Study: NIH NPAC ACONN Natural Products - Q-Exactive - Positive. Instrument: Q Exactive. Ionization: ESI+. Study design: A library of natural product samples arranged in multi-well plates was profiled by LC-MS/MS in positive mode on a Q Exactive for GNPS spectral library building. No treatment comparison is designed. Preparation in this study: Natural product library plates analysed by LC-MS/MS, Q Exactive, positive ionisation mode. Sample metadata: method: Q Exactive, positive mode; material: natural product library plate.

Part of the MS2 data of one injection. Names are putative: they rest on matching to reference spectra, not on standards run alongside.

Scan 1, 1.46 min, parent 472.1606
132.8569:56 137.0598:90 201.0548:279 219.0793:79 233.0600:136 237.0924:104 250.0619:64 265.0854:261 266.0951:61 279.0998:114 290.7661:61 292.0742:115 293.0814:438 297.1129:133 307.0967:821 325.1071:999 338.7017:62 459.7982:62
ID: The ion is C24H26NO9+.
Annotated peaks: 325.1071: C19H17O5+; 307.0967: C19H15O4+; 297.1129: C18H17O4+; 293.0814: C18H13O4+; 265.0854: C17H13O3+; 233.0600: C16H9O2+; 201.0548: C12H9O3+; 137.0598: C8H9O2+

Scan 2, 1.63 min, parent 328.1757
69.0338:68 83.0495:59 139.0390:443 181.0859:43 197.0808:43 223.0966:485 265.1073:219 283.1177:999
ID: The ion is C16H26NO6+.
Annotated peaks: 283.1177: C14H19O6+ (C2H7N lost); 265.1073: C14H17O5+ (C2H9NO lost); 223.0966: C12H15O4+; 197.0808: C10H13O4+; 181.0859: C10H13O3+; 139.0390: C7H7O3+; 83.0495: C5H7O+; 69.0338: C4H5O+

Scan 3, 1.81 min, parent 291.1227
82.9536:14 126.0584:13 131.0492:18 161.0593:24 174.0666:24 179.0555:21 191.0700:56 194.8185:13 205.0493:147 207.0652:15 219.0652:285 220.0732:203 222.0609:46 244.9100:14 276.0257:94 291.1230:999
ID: C16H19O5+; most likely C16H18O5 as [M+H]+. No structure assigned.
Annotated peaks: 291.1230: C16H19O5+ precursor; 220.0732: C12H12O4+•; 219.0652: C12H11O4+ (C4H8O lost); 207.0652: C11H11O4+ (C5H8O lost); 205.0493: C11H9O4+ (C5H10O lost); 191.0700: C11H11O3+; 161.0593: C10H9O2+; 131.0492: C9H7O+

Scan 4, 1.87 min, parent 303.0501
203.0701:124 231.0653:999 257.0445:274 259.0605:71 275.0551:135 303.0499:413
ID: The ion is C15H11O7+.
Annotated peaks: 303.0499: C15H11O7+ precursor; 275.0551: C14H11O6+ (CO lost); 259.0605: C14H11O5+ (CO2 lost); 257.0445: C14H9O5+ (CH2O2 lost); 231.0653: C13H11O4+ (C2O3 lost); 203.0701: C12H11O3+ (C3O4 lost)

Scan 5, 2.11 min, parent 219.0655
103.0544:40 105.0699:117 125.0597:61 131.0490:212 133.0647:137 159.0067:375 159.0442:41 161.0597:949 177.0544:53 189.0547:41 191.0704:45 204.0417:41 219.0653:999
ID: The ion is C12H11O4+.
Annotated peaks: 219.0653: C12H11O4+ precursor; 191.0704: C11H11O3+ (CO lost); 189.0547: C11H9O3+ (CH2O lost); 177.0544: C10H9O3+ (C2H2O lost); 161.0597: C10H9O2+ (C2H2O2 lost); 159.0442: C10H7O2+ (C2H4O2 lost); 133.0647: C9H9O+ (C3H2O3 lost); 131.0490: C9H7O+ (C3H4O3 lost); 105.0699: C8H9+; 103.0544: C8H7+

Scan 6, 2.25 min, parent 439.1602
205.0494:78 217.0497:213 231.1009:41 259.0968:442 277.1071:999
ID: The ion is C21H27O10+.
Annotated peaks: 277.1071: C15H17O5+; 259.0968: C15H15O4+; 231.1009: C14H15O3+; 217.0497: C12H9O4+; 205.0494: C11H9O4+

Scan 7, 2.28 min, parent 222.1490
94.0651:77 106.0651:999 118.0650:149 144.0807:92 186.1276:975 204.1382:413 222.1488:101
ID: The ion is C13H20NO2+.
Annotated peaks: 222.1488: C13H20NO2+ precursor; 204.1382: C13H18NO+ (H2O lost); 186.1276: C13H16N+ (2 H2O lost); 144.0807: C10H10N+ (C3H10O2 lost); 118.0650: C8H8N+; 106.0651: C7H8N+; 94.0651: C6H8N+

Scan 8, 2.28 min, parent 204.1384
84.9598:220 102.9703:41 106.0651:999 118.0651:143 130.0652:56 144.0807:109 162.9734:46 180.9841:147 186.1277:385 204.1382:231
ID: The ion is C13H18NO+. May be an in-source fragment of 7.
Annotated peaks: 204.1382: C13H18NO+ precursor; 186.1277: C13H16N+ (H2O lost); 144.0807: C10H10N+ (C3H8O lost); 130.0652: C9H8N+ (C4H10O lost); 118.0651: C8H8N+ (C5H10O lost); 106.0651: C7H8N+ (C6H10O lost)

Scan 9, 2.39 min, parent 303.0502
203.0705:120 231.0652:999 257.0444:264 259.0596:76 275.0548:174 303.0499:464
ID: The ion is C15H11O7+.
Annotated peaks: 303.0499: C15H11O7+ precursor; 275.0548: C14H11O6+ (CO lost); 259.0596: C14H11O5+ (CO2 lost); 257.0444: C14H9O5+ (CH2O2 lost); 231.0652: C13H11O4+ (C2O3 lost); 203.0705: C12H11O3+ (C3O4 lost)

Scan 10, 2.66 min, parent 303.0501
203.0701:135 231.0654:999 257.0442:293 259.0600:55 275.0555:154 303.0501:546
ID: The ion is C15H11O7+.
Annotated peaks: 303.0501: C15H11O7+ precursor; 275.0555: C14H11O6+ (CO lost); 259.0600: C14H11O5+ (CO2 lost); 257.0442: C14H9O5+ (CH2O2 lost); 231.0654: C13H11O4+ (C2O3 lost); 203.0701: C12H11O3+ (C3O4 lost)

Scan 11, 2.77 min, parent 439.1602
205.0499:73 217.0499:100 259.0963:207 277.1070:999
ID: The ion is C21H27O10+.
Annotated peaks: 277.1070: C15H17O5+; 259.0963: C15H15O4+; 217.0499: C12H9O4+; 205.0499: C11H9O4+

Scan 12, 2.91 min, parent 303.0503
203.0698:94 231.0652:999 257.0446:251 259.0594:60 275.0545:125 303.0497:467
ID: The ion is C15H11O7+.
Annotated peaks: 303.0497: C15H11O7+ precursor; 275.0545: C14H11O6+ (CO lost); 259.0594: C14H11O5+ (CO2 lost); 257.0446: C14H9O5+ (CH2O2 lost); 231.0652: C13H11O4+ (C2O3 lost); 203.0698: C12H11O3+ (C3O4 lost)

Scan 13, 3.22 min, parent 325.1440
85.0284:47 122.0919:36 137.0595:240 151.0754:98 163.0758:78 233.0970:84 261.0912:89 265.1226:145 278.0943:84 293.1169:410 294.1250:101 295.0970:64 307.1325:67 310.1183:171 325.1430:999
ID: The ion is C20H21O4+.
Annotated peaks: 325.1430: C20H21O4+ precursor; 307.1325: C20H19O3+ (H2O lost); 295.0970: C18H15O4+ (C2H6 lost); 294.1250: C19H18O3+•; 293.1169: C19H17O3+ (CH4O lost); 278.0943: C18H14O3+•; 265.1226: C18H17O2+ (C2H4O2 lost); 261.0912: C18H13O2+ (C2H8O2 lost); 233.0970: C17H13O+ (C3H8O3 lost); 163.0758: C10H11O2+; 151.0754: C9H11O2+; 137.0595: C8H9O2+; 85.0284: C4H5O2+

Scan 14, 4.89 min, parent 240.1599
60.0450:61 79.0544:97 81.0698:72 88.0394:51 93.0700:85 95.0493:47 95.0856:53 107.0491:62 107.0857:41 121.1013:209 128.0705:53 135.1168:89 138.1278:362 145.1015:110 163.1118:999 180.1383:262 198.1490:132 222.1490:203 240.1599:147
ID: C13H22NO3+; most likely C13H21NO3 as [M+H]+. No structure assigned.
Annotated peaks: 240.1599: C13H22NO3+ precursor; 222.1490: C13H20NO2+ (H2O lost); 198.1490: C11H20NO2+ (C2H2O lost); 180.1383: C11H18NO+ (C2H4O2 lost); 163.1118: C11H15O+ (C2H7NO2 lost); 145.1015: C11H13+ (C2H9NO3 lost); 138.1278: C9H16N+; 135.1168: C10H15+; 128.0705: C6H10NO2+; 121.1013: C9H13+; 107.0857: C8H11+; 107.0491: C7H7O+; 95.0856: C7H11+; 95.0493: C6H7O+; 93.0700: C7H9+; 88.0394: C3H6NO2+; 81.0698: C6H9+; 79.0544: C6H7+; 60.0450: C2H6NO+
Structure candidates for C13H21NO3 [M+H]+, most likely first: 3-acetamidoundeca-5,7-dienoic acid, CCCC=CC=CCC(CC(=O)O)NC(C)=O 12%; other 88%

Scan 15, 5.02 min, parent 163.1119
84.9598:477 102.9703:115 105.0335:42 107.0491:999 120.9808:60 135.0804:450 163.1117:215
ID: The ion is C11H15O+.
Annotated peaks: 163.1117: C11H15O+ precursor; 135.0804: C9H11O+ (C2H4 lost); 107.0491: C7H7O+ (C4H8 lost); 105.0335: C7H5O+ (C4H10 lost)

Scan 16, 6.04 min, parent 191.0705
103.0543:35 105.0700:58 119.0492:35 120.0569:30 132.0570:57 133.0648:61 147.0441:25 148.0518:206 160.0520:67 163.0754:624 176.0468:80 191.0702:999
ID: The ion is C11H11O3+.
Annotated peaks: 191.0702: C11H11O3+ precursor; 176.0468: C10H8O3+•; 163.0754: C10H11O2+ (CO lost); 160.0520: C10H8O2+•; 148.0518: C9H8O2+•; 147.0441: C9H7O2+ (C2H4O lost); 133.0648: C9H9O+ (C2H2O2 lost); 119.0492: C8H7O+ (C3H4O2 lost); 105.0700: C8H9+ (C3H2O3 lost); 103.0543: C8H7+ (C3H4O3 lost)

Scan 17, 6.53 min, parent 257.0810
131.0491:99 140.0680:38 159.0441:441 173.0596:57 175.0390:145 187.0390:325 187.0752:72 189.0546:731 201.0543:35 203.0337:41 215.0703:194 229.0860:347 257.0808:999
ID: The ion is C15H13O4+.
Annotated peaks: 257.0808: C15H13O4+ precursor; 229.0860: C14H13O3+ (CO lost); 215.0703: C13H11O3+ (C2H2O lost); 203.0337: C11H7O4+ (C4H6 lost); 201.0543: C12H9O3+ (C3H4O lost); 189.0546: C11H9O3+ (C4H4O lost); 187.0752: C12H11O2+ (C3H2O2 lost); 187.0390: C11H7O3+ (C4H6O lost); 175.0390: C10H7O3+ (C5H6O lost); 173.0596: C11H9O2+ (C4H4O2 lost); 159.0441: C10H7O2+ (C5H6O2 lost); 131.0491: C9H7O+

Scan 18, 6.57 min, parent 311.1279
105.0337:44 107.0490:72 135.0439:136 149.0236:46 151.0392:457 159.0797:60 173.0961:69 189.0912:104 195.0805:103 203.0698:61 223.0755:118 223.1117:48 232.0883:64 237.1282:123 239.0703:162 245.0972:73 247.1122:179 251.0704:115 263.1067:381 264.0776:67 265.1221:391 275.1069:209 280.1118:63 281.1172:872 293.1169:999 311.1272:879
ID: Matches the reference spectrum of 1,7,8-trihydroxy-3-methyl-2,3,4,7-tetrahydro-1H-benzo[a]anthracen-12-one. Formula C19H18O4, ion [M+H]+, structure CC1Cc2ccc3c(c2C(O)C1)C(=O)c1cccc(O)c1C3O.
Annotated peaks: 311.1272: C19H19O4+ precursor; 293.1169: C19H17O3+ (H2O lost); 281.1172: C18H17O3+ (CH2O lost); 275.1069: C19H15O2+ (2 H2O lost); 265.1221: C18H17O2+ (CH2O2 lost); 263.1067: C18H15O2+ (CH4O2 lost); 251.0704: C16H11O3+ (C3H8O lost); 247.1122: C18H15O+ (CH2O2 + H2O lost); 239.0703: C15H11O3+ (C4H8O lost); 237.1282: C17H17O+ (C2H2O3 lost); 223.1117: C16H15O+ (C3H4O3 lost); 223.0755: C15H11O2+ (C4H8O2 lost); 203.0698: C12H11O3+; 195.0805: C14H11O+; 189.0912: C12H13O2+; 173.0961: C12H13O+; 159.0797: C11H11O+; 151.0392: C8H7O3+; 135.0439: C8H7O2+; 107.0490: C7H7O+

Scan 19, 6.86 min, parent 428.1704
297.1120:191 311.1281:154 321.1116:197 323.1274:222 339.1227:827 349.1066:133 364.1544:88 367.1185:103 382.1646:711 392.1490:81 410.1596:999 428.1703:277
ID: The ion is C23H26NO7+.
Annotated peaks: 428.1703: C23H26NO7+ precursor; 410.1596: C23H24NO6+ (H2O lost); 392.1490: C23H22NO5+ (2 H2O lost); 382.1646: C22H24NO5+ (CH2O2 lost); 367.1185: C21H19O6+ (C2H7NO lost); 364.1544: C22H22NO4+ (CH2O2 + H2O lost); 349.1066: C21H17O5+ (C2H9NO2 lost); 339.1227: C20H19O5+ (C3H7NO2 lost); 323.1274: C20H19O4+; 321.1116: C20H17O4+; 311.1281: C19H19O4+; 297.1120: C18H17O4+

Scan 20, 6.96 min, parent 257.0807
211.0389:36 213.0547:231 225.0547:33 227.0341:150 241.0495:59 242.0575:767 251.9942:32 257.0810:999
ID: C15H13O4+; most likely C15H12O4 as [M+H]+. No structure assigned.
Annotated peaks: 257.0810: C15H13O4+ precursor; 242.0575: C14H10O4+•; 241.0495: C14H9O4+ (CH4 lost); 227.0341: C13H7O4+ (C2H6 lost); 225.0547: C14H9O3+ (CH4O lost); 213.0547: C13H9O3+ (C2H4O lost); 211.0389: C13H7O3+ (C2H6O lost)
Structure candidates for C15H12O4 [M+H]+, most likely first: 3,4-dimethoxyxanthen-9-one, COc1ccc2c(=O)c3ccccc3oc2c1OC 14%; 1,2-dimethoxyxanthen-9-one, COc1ccc2oc3ccccc3c(=O)c2c1OC 4%; other 82%

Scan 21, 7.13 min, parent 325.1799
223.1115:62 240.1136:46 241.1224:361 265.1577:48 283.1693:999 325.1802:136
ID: The ion is C21H25O3+.
Annotated peaks: 325.1802: C21H25O3+ precursor; 283.1693: C19H23O2+ (C2H2O lost); 265.1577: C19H21O+ (C2H4O2 lost); 241.1224: C16H17O2+ (C5H8O lost); 223.1115: C16H15O+

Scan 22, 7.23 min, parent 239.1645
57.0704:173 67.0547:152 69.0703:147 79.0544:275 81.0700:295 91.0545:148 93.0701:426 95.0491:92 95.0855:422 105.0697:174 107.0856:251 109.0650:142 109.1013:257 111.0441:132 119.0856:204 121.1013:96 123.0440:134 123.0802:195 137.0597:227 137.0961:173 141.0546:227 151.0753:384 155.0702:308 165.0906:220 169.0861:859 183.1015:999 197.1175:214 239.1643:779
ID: The ion is C14H23O3+.
Annotated peaks: 239.1643: C14H23O3+ precursor; 197.1175: C11H17O3+ (C3H6 lost); 183.1015: C10H15O3+ (C4H8 lost); 169.0861: C9H13O3+ (C5H10 lost); 165.0906: C10H13O2+ (C4H10O lost); 155.0702: C8H11O3+ (C6H12 lost); 151.0753: C9H11O2+ (C5H12O lost); 141.0546: C7H9O3+ (C7H14 lost); 137.0961: C9H13O+; 137.0597: C8H9O2+; 123.0802: C8H11O+; 123.0440: C7H7O2+; 121.1013: C9H13+; 119.0856: C9H11+; 111.0441: C6H7O2+; 109.1013: C8H13+; 109.0650: C7H9O+; 107.0856: C8H11+; 105.0697: C8H9+; 95.0855: C7H11+; 95.0491: C6H7O+; 93.0701: C7H9+; 91.0545: C7H7+; 81.0700: C6H9+; 79.0544: C6H7+; 69.0703: C5H9+; 67.0547: C5H7+; 57.0704: C4H9+
